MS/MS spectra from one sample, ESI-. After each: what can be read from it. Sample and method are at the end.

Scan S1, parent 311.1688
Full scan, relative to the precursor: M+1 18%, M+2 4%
48.9866 (3%) | 59.0135 (8%) = C2H3O2- | 61.9880 (6%) | 79.9571 (6%) |
91.0220 (3%) | 116.9283 (4%) | 170.0036 (4%) | 183.0115 (100%) = C8H7O3S- loss of C9H20 |
184.0149 (81%) | 185.0078 (5%) | 185.0228 (16%) | 235.8244 (4%) |
289.7756 (4%)
ID: C17H27O3S-; most likely C17H28O3S as [M-H]-. No structure assigned. Likely class: Benzene and substituted derivatives. Eluted at 0.6 min. Collision energy 35.
Ranked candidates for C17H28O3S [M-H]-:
- 4-undecan-3-ylbenzenesulfonic acid, CCCCCCCCC(CC)c1ccc(S(=O)(=O)O)cc1 8%
- 4-undecylbenzenesulfonic acid, CCCCCCCCCCCc1ccc(S(=O)(=O)O)cc1 6%
- C11-LAS, CCCCCCC(CCCC)c1ccc(S(=O)(=O)O)cc1 4%
- 4-undecan-2-ylbenzenesulfonic acid, CCCCCCCCCC(C)c1ccc(S(=O)(=O)O)cc1 4%
- 4-undecan-4-ylbenzenesulfonic acid, CCCCCCCC(CCC)c1ccc(S(=O)(=O)O)cc1 (in silico) 3%
- not listed 75%

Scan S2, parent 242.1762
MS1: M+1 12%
59.0135 (33%) = C2H3O2- loss of C11H21NO | 59.9055 (5%) | 61.9880 (21%) | 68.9954 (26%) |
79.9570 (7%) | 84.0451 (6%) = C4H6NO- loss of C9H18O2 | 112.9850 (22%) | 181.1590 (71%) = C12H21O- loss of CH3NO2 |
224.1653 (9%) = C13H22NO2- loss of H2O | 225.1488 (49%) = C13H21O3- loss of NH3 | 242.1752 (100%) = C13H24NO3- precursor
ID: The ion is C13H24NO3-. Eluted at 0.6 min. Collision energy 35.

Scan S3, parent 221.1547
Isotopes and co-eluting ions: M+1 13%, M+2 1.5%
59.0134 (15%) = C2H3O2- loss of C12H18 | 61.9880 (5%) | 68.9401 (2%) | 73.0292 (6%) = C3H5O2- loss of C11H16 |
107.8566 (2%) | 111.0077 (2%) | 164.0838 (5%) = C10H12O2-• | 178.9825 (8%) |
205.1232 (2%) = C13H17O2- loss of CH4 | 214.0827 (2%) | 221.1537 (100%) = C14H21O2- precursor
ID: The ion is C14H21O2-. Likely class: Benzene and substituted derivatives. Eluted at 0.6 min. Collision energy 35.

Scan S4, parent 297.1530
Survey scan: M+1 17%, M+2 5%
59.0135 (3%) | 78.9586 (6%) | 79.9569 (4%) | 96.9599 (2%) |
119.0498 (3%) | 170.0034 (4%) | 183.0113 (100%) = C8H7O3S- loss of C8H18 | 184.0191 (23%) = C8H8O3S-• |
197.0269 (4%) | 198.0349 (2%) | 297.1520 (88%) = C16H25O3S- precursor
ID: C16H25O3S-; most likely C16H26O3S as [M-H]-. No structure assigned. Likely class: Benzene and substituted derivatives. Eluted at 0.6 min. Collision energy 35.
Ranked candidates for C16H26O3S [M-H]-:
- 4-decan-3-ylbenzenesulfonic acid, CCCCCCCC(CC)c1ccc(S(=O)(=O)O)cc1 12%
- 4-decan-2-ylbenzenesulfonic acid, CCCCCCCCC(C)c1ccc(S(=O)(=O)O)cc1 7%
- 4-decylbenzenesulfonic acid, CCCCCCCCCCc1ccc(S(=O)(=O)O)cc1 5%
- 4-decan-5-ylbenzenesulfonic acid, CCCCCC(CCCC)c1ccc(S(=O)(=O)O)cc1 4%
- C10-LAS, CCCCCCC(CCC)c1ccc(S(=O)(=O)O)cc1 4%
- not listed 68%

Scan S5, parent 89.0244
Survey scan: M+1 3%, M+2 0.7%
41.0028 (27%) = C2HO- loss of CH4O2 | 43.0185 (100%) = C2H3O- loss of CH2O2 | 71.0134 (2%) | 89.0239 (51%) = C3H5O3- precursor
ID: The ion is C3H5O3-. Eluted at 0.6 min. Collision energy 35.

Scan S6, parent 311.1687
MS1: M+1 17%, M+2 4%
79.9569 (3%) | 119.0496 (2%) | 170.0036 (4%) | 183.0113 (100%) = C8H7O3S- loss of C9H20 |
184.0192 (18%) = C8H8O3S-• | 197.0270 (4%) = C9H9O3S- loss of C8H18 | 198.0347 (2%) | 311.1676 (87%) = C17H27O3S- precursor
ID: C17H27O3S-; most likely C17H28O3S as [M-H]-. No structure assigned. Likely class: Benzene and substituted derivatives. Eluted at 0.6 min. Collision energy 35.
Ranked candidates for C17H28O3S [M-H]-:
- 4-undecan-3-ylbenzenesulfonic acid, CCCCCCCCC(CC)c1ccc(S(=O)(=O)O)cc1 13%
- 4-undecan-6-ylbenzenesulfonic acid, CCCCCC(CCCCC)c1ccc(S(=O)(=O)O)cc1 11%
- C11-LAS, CCCCCCC(CCCC)c1ccc(S(=O)(=O)O)cc1 7%
- 4-undecan-2-ylbenzenesulfonic acid, CCCCCCCCCC(C)c1ccc(S(=O)(=O)O)cc1 7%
- not listed 62%

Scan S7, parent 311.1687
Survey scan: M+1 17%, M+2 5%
59.0135 (7%) = C2H3O2- | 69.9578 (3%) | 79.9570 (9%) | 117.1402 (3%) |
170.0042 (4%) | 183.0115 (100%) = C8H7O3S- loss of C9H20 | 184.0150 (77%) | 185.0075 (5%) |
185.0226 (18%) | 198.0303 (4%) | 273.9397 (4%)
ID: C17H27O3S-; most likely C17H28O3S as [M-H]-. No structure assigned. Likely class: Benzene and substituted derivatives. Eluted at 0.6 min. Collision energy 35.
Ranked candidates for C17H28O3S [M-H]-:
- 4-undecan-3-ylbenzenesulfonic acid, CCCCCCCCC(CC)c1ccc(S(=O)(=O)O)cc1 8%
- 4-undecylbenzenesulfonic acid, CCCCCCCCCCCc1ccc(S(=O)(=O)O)cc1 6%
- C11-LAS, CCCCCCC(CCCC)c1ccc(S(=O)(=O)O)cc1 4%
- 4-undecan-2-ylbenzenesulfonic acid, CCCCCCCCCC(C)c1ccc(S(=O)(=O)O)cc1 4%
- 4-undecan-4-ylbenzenesulfonic acid, CCCCCCCC(CCC)c1ccc(S(=O)(=O)O)cc1 (in silico) 3%
- not listed 75%

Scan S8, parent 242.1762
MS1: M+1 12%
45.9430 (7%) | 56.9563 (6%) | 58.0295 (7%) = C2H4NO- loss of C11H20O2 | 59.0134 (35%) = C2H3O2- loss of C11H21NO |
61.9879 (25%) | 68.9953 (25%) | 79.9570 (6%) | 112.9850 (27%) |
166.1766 (6%) | 169.8362 (6%) | 181.1591 (66%) = C12H21O- loss of CH3NO2 | 224.1655 (8%) |
225.1487 (56%) = C13H21O3- loss of NH3 | 242.1753 (100%) = C13H24NO3- precursor
ID: The ion is C13H24NO3-. Eluted at 0.7 min. Collision energy 35.

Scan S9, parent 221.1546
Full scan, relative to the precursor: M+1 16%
49.9041 (2%) | 52.9918 (3%) | 59.0134 (21%) = C2H3O2- loss of C12H18 | 61.9879 (7%) |
73.0292 (6%) = C3H5O2- loss of C11H16 | 164.0837 (5%) = C10H12O2-• | 178.9830 (9%) | 205.1229 (3%) = C13H17O2- loss of CH4 |
207.2090 (3%) | 221.1537 (100%) = C14H21O2- precursor
ID: The ion is C14H21O2-. Eluted at 0.7 min. Collision energy 35.

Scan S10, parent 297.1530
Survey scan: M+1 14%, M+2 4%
59.0134 (3%) | 78.9586 (6%) | 79.9570 (4%) | 119.0499 (3%) |
170.0039 (3%) | 183.0113 (100%) = C8H7O3S- loss of C8H18 | 184.0192 (23%) = C8H8O3S-• | 197.0268 (5%) = C9H9O3S- loss of C7H16 |
198.0354 (2%) | 297.1521 (78%) = C16H25O3S- precursor
ID: C16H25O3S-; most likely C16H26O3S as [M-H]-. No structure assigned. Likely class: Benzene and substituted derivatives. Eluted at 0.7 min. Collision energy 35.
Ranked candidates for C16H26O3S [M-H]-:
- 4-decan-3-ylbenzenesulfonic acid, CCCCCCCC(CC)c1ccc(S(=O)(=O)O)cc1 12%
- 4-decan-2-ylbenzenesulfonic acid, CCCCCCCCC(C)c1ccc(S(=O)(=O)O)cc1 7%
- 4-decylbenzenesulfonic acid, CCCCCCCCCCc1ccc(S(=O)(=O)O)cc1 5%
- 4-decan-5-ylbenzenesulfonic acid, CCCCCC(CCCC)c1ccc(S(=O)(=O)O)cc1 4%
- C10-LAS, CCCCCCC(CCC)c1ccc(S(=O)(=O)O)cc1 4%
- not listed 68%

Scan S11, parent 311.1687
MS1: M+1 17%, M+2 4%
79.9569 (4%) | 119.0497 (3%) | 170.0036 (3%) | 183.0113 (100%) = C8H7O3S- loss of C9H20 |
184.0192 (20%) = C8H8O3S-• | 197.0270 (5%) = C9H9O3S- loss of C8H18 | 198.0348 (2%) | 311.1678 (82%) = C17H27O3S- precursor
ID: C17H27O3S-; most likely C17H28O3S as [M-H]-. No structure assigned. Likely class: Benzene and substituted derivatives. Eluted at 0.7 min. Collision energy 35.
Ranked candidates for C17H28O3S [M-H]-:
- 4-undecan-3-ylbenzenesulfonic acid, CCCCCCCCC(CC)c1ccc(S(=O)(=O)O)cc1 13%
- 4-undecan-6-ylbenzenesulfonic acid, CCCCCC(CCCCC)c1ccc(S(=O)(=O)O)cc1 11%
- C11-LAS, CCCCCCC(CCCC)c1ccc(S(=O)(=O)O)cc1 7%
- 4-undecan-2-ylbenzenesulfonic acid, CCCCCCCCCC(C)c1ccc(S(=O)(=O)O)cc1 7%
- not listed 62%

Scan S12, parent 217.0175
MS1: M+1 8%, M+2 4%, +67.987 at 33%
59.0134 (3%) | 79.9569 (41%) | 80.9647 (6%) = HO3S- loss of C8H8O2 | 116.9280 (3%) |
122.0368 (8%) | 137.0602 (100%) = C8H9O2- loss of SO3 | 217.0166 (5%) = C8H9O5S- precursor
ID: C8H9O5S-; most likely C8H10O5S as [M-H]-. No structure assigned. Likely class: Organic sulfuric acids and derivatives. Eluted at 0.7 min. Collision energy 35.
Ranked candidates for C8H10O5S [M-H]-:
- 2-methoxy-4-methylphenol sulfate, COc1cc(C)ccc1OS(=O)(=O)O 22%
- not listed 78%

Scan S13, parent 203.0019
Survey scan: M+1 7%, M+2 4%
79.9569 (27%) | 80.9648 (4%) = HO3S- loss of C7H6O2 | 122.0368 (2%) | 123.0446 (100%) = C7H7O2- loss of SO3 |
203.0013 (4%) = C7H7O5S- precursor
ID: C7H7O5S-; most likely C7H8O5S as [M-H]-. No structure assigned. Likely class: Organic sulfuric acids and derivatives. Eluted at 0.8 min. Collision energy 35.

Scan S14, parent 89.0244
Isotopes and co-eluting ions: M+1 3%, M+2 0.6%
41.0029 (24%) = C2HO- loss of CH4O2 | 43.0185 (100%) = C2H3O- loss of CH2O2 | 71.0134 (2%) | 89.0239 (48%) = C3H5O3- precursor
ID: The ion is C3H5O3-. Eluted at 0.8 min. Collision energy 35.

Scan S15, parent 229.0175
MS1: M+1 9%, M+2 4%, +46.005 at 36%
78.9185 (3%) | 79.9569 (5%) | 81.9527 (4%) | 92.0263 (27%) = C6H4O-• |
108.0212 (4%) | 109.0290 (3%) | 122.0368 (2%) | 123.0446 (6%) = C7H7O2- loss of C2H2O3S |
136.0160 (8%) | 149.0602 (10%) = C9H9O2- loss of SO3 | 149.0966 (3%) | 151.0394 (100%) = C8H7O3- loss of CH2O2S |
151.0758 (6%)
ID: C9H9O5S-; most likely C9H10O5S as [M-H]-. No structure assigned. Eluted at 0.8 min. Collision energy 35.

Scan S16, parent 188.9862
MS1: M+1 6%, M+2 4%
79.9569 (5%) | 81.9527 (11%) | 109.0290 (100%) = C6H5O2- loss of SO3 | 111.0333 (7%)
ID: C6H5O5S-; most likely C6H6O5S as [M-H]-. No structure assigned. Eluted at 0.8 min. Collision energy 35.
Ranked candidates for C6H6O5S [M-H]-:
- Pyrocatechol sulfate, O=S(=O)(O)Oc1ccccc1O 9%
- resorcinol sulfate, O=S(=O)(O)Oc1cccc(O)c1 5%
- not listed 86%

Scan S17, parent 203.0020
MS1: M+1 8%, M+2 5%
79.9569 (40%) | 80.9648 (5%) = HO3S- loss of C7H6O2 | 95.0134 (2%) | 108.0212 (18%) = C6H4O2-• |
122.0368 (3%) | 123.0082 (6%) | 123.0446 (100%) = C7H7O2- loss of SO3 | 203.0012 (5%) = C7H7O5S- precursor
ID: C7H7O5S-; most likely C7H8O5S as [M-H]-. No structure assigned. Likely class: Organic sulfuric acids and derivatives. Eluted at 0.9 min. Collision energy 35.
Ranked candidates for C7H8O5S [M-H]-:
- 2-Methoxyphenol sulfate, COc1ccccc1OS(=O)(=O)O 26%
- 3-Methoxyphenol sulfate, COc1cccc(OS(=O)(=O)O)c1 7%
- not listed 67%

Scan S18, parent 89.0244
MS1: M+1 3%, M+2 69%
41.0029 (25%) = C2HO- loss of CH4O2 | 43.0185 (100%) = C2H3O- loss of CH2O2 | 71.0135 (3%) | 89.0240 (50%) = C3H5O3- precursor
ID: The ion is C3H5O3-. Eluted at 0.9 min. Collision energy 35.

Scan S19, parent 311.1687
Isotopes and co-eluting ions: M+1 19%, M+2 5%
78.9185 (2%) | 79.9569 (5%) | 80.9164 (3%) | 119.0496 (2%) |
170.0036 (3%) | 183.0113 (100%) = C8H7O3S- loss of C9H20 | 184.0192 (20%) = C8H8O3S-• | 197.0269 (5%) = C9H9O3S- loss of C8H18 |
198.0348 (2%) | 231.0655 (3%) | 311.1677 (75%) = C17H27O3S- precursor
ID: C17H27O3S-; most likely C17H28O3S as [M-H]-. No structure assigned. Likely class: Benzene and substituted derivatives. Eluted at 0.9 min. Collision energy 35.
Ranked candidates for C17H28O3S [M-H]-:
- 4-undecan-3-ylbenzenesulfonic acid, CCCCCCCCC(CC)c1ccc(S(=O)(=O)O)cc1 13%
- 4-undecan-6-ylbenzenesulfonic acid, CCCCCC(CCCCC)c1ccc(S(=O)(=O)O)cc1 11%
- C11-LAS, CCCCCCC(CCCC)c1ccc(S(=O)(=O)O)cc1 7%
- 4-undecan-2-ylbenzenesulfonic acid, CCCCCCCCCC(C)c1ccc(S(=O)(=O)O)cc1 7%
- not listed 62%

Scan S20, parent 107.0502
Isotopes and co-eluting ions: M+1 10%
41.0029 (97%) = C2HO- loss of C5H6 | 41.9981 (12%) | 56.0815 (14%) | 62.9250 (14%) |
65.0028 (46%) = C4HO- loss of C3H6 | 65.0393 (35%) = C5H5- loss of C2H2O | 67.0186 (21%) = C4H3O- loss of C3H4 | 74.9905 (27%) |
81.0341 (49%) = C5H5O- loss of C2H2 | 82.8828 (13%) | 91.0184 (100%) | 93.0008 (20%)
ID: The ion is C7H7O-. Eluted at 0.9 min. Collision energy 35.

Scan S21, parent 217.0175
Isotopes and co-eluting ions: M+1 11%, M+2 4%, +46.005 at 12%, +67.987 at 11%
59.0134 (6%) = C2H3O2- loss of C6H6O3S | 62.9637 (3%) | 79.9569 (47%) | 80.9647 (7%) = HO3S- loss of C8H8O2 |
93.0341 (7%) = C6H5O- loss of C2H4O4S | 108.0210 (3%) | 109.0289 (4%) = C6H5O2- loss of C2H4O3S | 116.9280 (3%) |
122.0367 (21%) = C7H6O2-• | 135.0446 (7%) = C8H7O2- loss of H2O3S | 137.0238 (9%) = C7H5O3- loss of CH4O2S | 137.0602 (100%) = C8H9O2- loss of SO3 |
217.0166 (7%) = C8H9O5S- precursor
ID: C8H9O5S-; most likely C8H10O5S as [M-H]-. No structure assigned. Likely class: Organic sulfuric acids and derivatives. Eluted at 0.9 min. Collision energy 35.
Ranked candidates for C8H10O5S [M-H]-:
- Tyrosol 4-sulfate, O=S(=O)(O)Oc1ccc(CCO)cc1 44%
- not listed 56%

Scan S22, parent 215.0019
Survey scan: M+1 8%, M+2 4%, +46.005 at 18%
59.0134 (3%) | 79.9569 (9%) | 93.0340 (2%) | 106.0419 (2%) |
107.0497 (15%) = C7H7O- loss of CO4S | 135.0445 (100%) = C8H7O2- loss of SO3 | 215.0011 (4%) = C8H7O5S- precursor
ID: C8H7O5S-; most likely C8H8O5S as [M-H]-. No structure assigned. Likely class: Organic sulfuric acids and derivatives. Eluted at 0.9 min. Collision energy 35.
Ranked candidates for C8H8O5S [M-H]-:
- (5-ethenyl-2-hydroxyphenyl)oxidanesulfonic acid, C=Cc1ccc(O)c(OS(=O)(=O)O)c1 16%
- (4-ethenyl-2-hydroxyphenyl) hydrogen sulfate, C=Cc1ccc(OS(=O)(=O)O)c(O)c1 (in silico) 4%
- not listed 80%

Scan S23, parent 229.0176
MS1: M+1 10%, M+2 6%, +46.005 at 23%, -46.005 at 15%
59.0134 (8%) = C2H3O2- loss of C7H6O3S | 79.9569 (48%) | 80.9647 (4%) | 134.0367 (67%) = C8H6O2-• |
149.0237 (3%) | 149.0601 (100%) = C9H9O2- loss of SO3 | 149.0965 (10%) | 229.0168 (5%) = C9H9O5S- precursor
ID: The ion is C9H9O5S-. Likely class: Organic sulfuric acids and derivatives. Eluted at 0.9 min. Collision energy 35.

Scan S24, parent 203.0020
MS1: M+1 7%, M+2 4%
79.9569 (62%) | 80.9648 (2%) | 108.0211 (100%) = C6H4O2-• | 123.0082 (4%) |
123.0446 (92%) = C7H7O2- loss of SO3 | 203.0012 (7%) = C7H7O5S- precursor
ID: C7H7O5S-; most likely C7H8O5S as [M-H]-. No structure assigned. Likely class: Organic sulfuric acids and derivatives. Eluted at 1.0 min. Collision energy 35.
Ranked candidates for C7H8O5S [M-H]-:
- 2-Methoxyphenol sulfate, COc1ccccc1OS(=O)(=O)O 26%
- 3-Methoxyphenol sulfate, COc1cccc(OS(=O)(=O)O)c1 7%
- not listed 67%

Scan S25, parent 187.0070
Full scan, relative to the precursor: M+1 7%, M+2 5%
79.9570 (27%) | 80.9648 (4%) = HO3S- loss of C7H6O | 107.0497 (100%) = C7H7O- loss of SO3 | 187.0064 (5%) = C7H7O4S- precursor
ID: C7H7O4S-; most likely C7H8O4S as [M-H]-. No structure assigned. Likely class: Organic sulfuric acids and derivatives. Eluted at 1.0 min. Collision energy 35.
Ranked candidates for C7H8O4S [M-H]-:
- p-Cresol sulfate, Cc1ccc(OS(=O)(=O)O)cc1 47%
- o-cresol sulfate, Cc1ccccc1OS(=O)(=O)O 5%
- not listed 48%

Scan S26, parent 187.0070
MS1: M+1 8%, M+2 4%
79.9569 (13%) | 81.9527 (3%) | 107.0497 (11%) = C7H7O- loss of SO3 | 109.0289 (100%) = C6H5O2- loss of CH2O2S
ID: C7H7O4S-; most likely C7H8O4S as [M-H]-. No structure assigned. Eluted at 1.0 min. Collision energy 35.
Ranked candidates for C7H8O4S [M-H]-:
- o-cresol sulfate, Cc1ccccc1OS(=O)(=O)O 6%
- p-Cresol sulfate, Cc1ccc(OS(=O)(=O)O)cc1 5%
- not listed 89%

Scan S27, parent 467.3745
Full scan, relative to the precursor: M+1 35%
80.9647 (5%) | 125.0965 (6%) = C8H13O- | 141.1277 (8%) = C9H17O- | 169.0862 (6%) = C9H13O3- |
171.1018 (7%) = C9H15O3- | 172.9906 (13%) | 215.1645 (5%) = C12H23O3- | 263.2369 (18%) = C18H31O- |
281.2473 (9%) = C18H33O2- loss of C10H18O3 | 405.3726 (8%) = C27H49O2- loss of CH2O3 | 423.3830 (15%) = C27H51O3- loss of CO2 | 431.3530 (6%) |
449.3624 (34%) = C28H49O4- loss of H2O | 467.3730 (100%) = C28H51O5- precursor
ID: C28H51O5-; most likely C28H52O5 as [M-H]-. No structure assigned. Eluted at 1.1 min. Collision energy 35.

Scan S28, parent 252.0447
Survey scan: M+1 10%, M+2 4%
63.9620 (100%) | 64.9614 (6%) | 92.0500 (16%) = C6H6N- loss of C4H4N2O3S | 93.0534 (22%) |
97.1194 (5%) | 156.0118 (73%) = C6H6NO2S- loss of C4H4N2O | 157.0151 (79%) | 170.1740 (5%)
ID: C10H10N3O3S-; most likely C10H11N3O3S as [M-H]-. No structure assigned. Likely class: Benzene and substituted derivatives. Eluted at 1.1 min. Collision energy 35.

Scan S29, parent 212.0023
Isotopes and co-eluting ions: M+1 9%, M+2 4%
79.9569 (100%) | 80.9647 (48%) = HO3S- loss of C8H5NO | 92.0501 (6%) = C6H6N- loss of C2O4S | 132.0449 (18%) = C8H6NO- loss of SO3 |
212.0014 (4%) = C8H6NO4S- precursor
ID: C8H6NO4S-; most likely C8H7NO4S as [M-H]-. No structure assigned. Likely class: Organic sulfuric acids and derivatives. Eluted at 1.1 min. Collision energy 35.
Ranked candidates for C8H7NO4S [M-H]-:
- Indoxyl sulfate, O=S(=O)(O)Oc1c[nH]c2ccccc12 30%
- O=S(=O)(O)Oc1ccc2[nH]ccc2c1 (in silico) 3%
- not listed 67%

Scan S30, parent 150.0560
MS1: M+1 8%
41.9981 (3%) | 107.0371 (100%) = C6H5NO-• | 108.0449 (7%) = C6H6NO- loss of C2H2O | 150.0554 (34%) = C8H8NO2- precursor
ID: The ion is C8H8NO2-. Eluted at 1.1 min. Collision energy 35.

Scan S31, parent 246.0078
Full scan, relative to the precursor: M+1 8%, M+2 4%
79.9569 (5%) | 123.0321 (12%) = C6H5NO2-• | 124.0398 (57%) = C6H6NO2- loss of C2H2O4S | 166.0502 (100%) = C8H8NO3- loss of SO3 |
246.0069 (5%) = C8H8NO6S- precursor
ID: C8H8NO6S-; most likely C8H9NO6S as [M-H]-. No structure assigned. Likely class: Organic sulfuric acids and derivatives. Eluted at 1.1 min. Collision energy 35.

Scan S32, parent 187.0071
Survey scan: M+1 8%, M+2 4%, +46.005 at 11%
79.9569 (13%) | 107.0497 (5%) = C7H7O- loss of SO3 | 109.0289 (100%) = C6H5O2- loss of CH2O2S
ID: C7H7O4S-; most likely C7H8O4S as [M-H]-. No structure assigned. Eluted at 1.1 min. Collision energy 35.
Ranked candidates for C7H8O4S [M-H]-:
- o-cresol sulfate, Cc1ccccc1OS(=O)(=O)O 6%
- p-Cresol sulfate, Cc1ccc(OS(=O)(=O)O)cc1 5%
- not listed 89%

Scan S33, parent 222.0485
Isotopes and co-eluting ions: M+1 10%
65.0141 (61%) = C3HN2- loss of C7H5F2NO | 65.9981 (40%) = C3NO- loss of C7H6F2N2 | 68.0250 (28%) | 79.9569 (5%) |
80.0250 (10%) = C3H2N3- loss of C7H4F2O | 93.0141 (87%) | 95.0298 (6%) = C6H4F- loss of C4H2FN3O | 108.0198 (100%) = C4H2N3O- loss of C6H4F2 |
113.0203 (63%) = C6H3F2- loss of C4H3N3O | 119.0297 (30%) = C8H4F- loss of C2H2FN3O | 120.0249 (18%) = C7H3FN- loss of C3H3FN2O | 150.0355 (6%) = C8H5FNO- loss of C2HFN2 |
202.0415 (22%) = C10H5FN3O- loss of HF | 222.0475 (14%) = C10H6F2N3O- precursor
ID: The ion is C10H6F2N3O-. Eluted at 1.1 min. Collision energy 35.

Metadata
Sample origin: Homo sapiens
MS platform: Thermo Orbitrap Fusion Lumos Tribrid
Study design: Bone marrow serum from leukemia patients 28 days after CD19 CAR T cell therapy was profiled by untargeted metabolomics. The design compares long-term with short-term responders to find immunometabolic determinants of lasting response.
Material: bone marrow serum
Time: day 28 after CAR T infusion
Clinical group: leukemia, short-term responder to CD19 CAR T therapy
Treatment: CD19 CAR T cell therapy
Method: HILIC negative
Project: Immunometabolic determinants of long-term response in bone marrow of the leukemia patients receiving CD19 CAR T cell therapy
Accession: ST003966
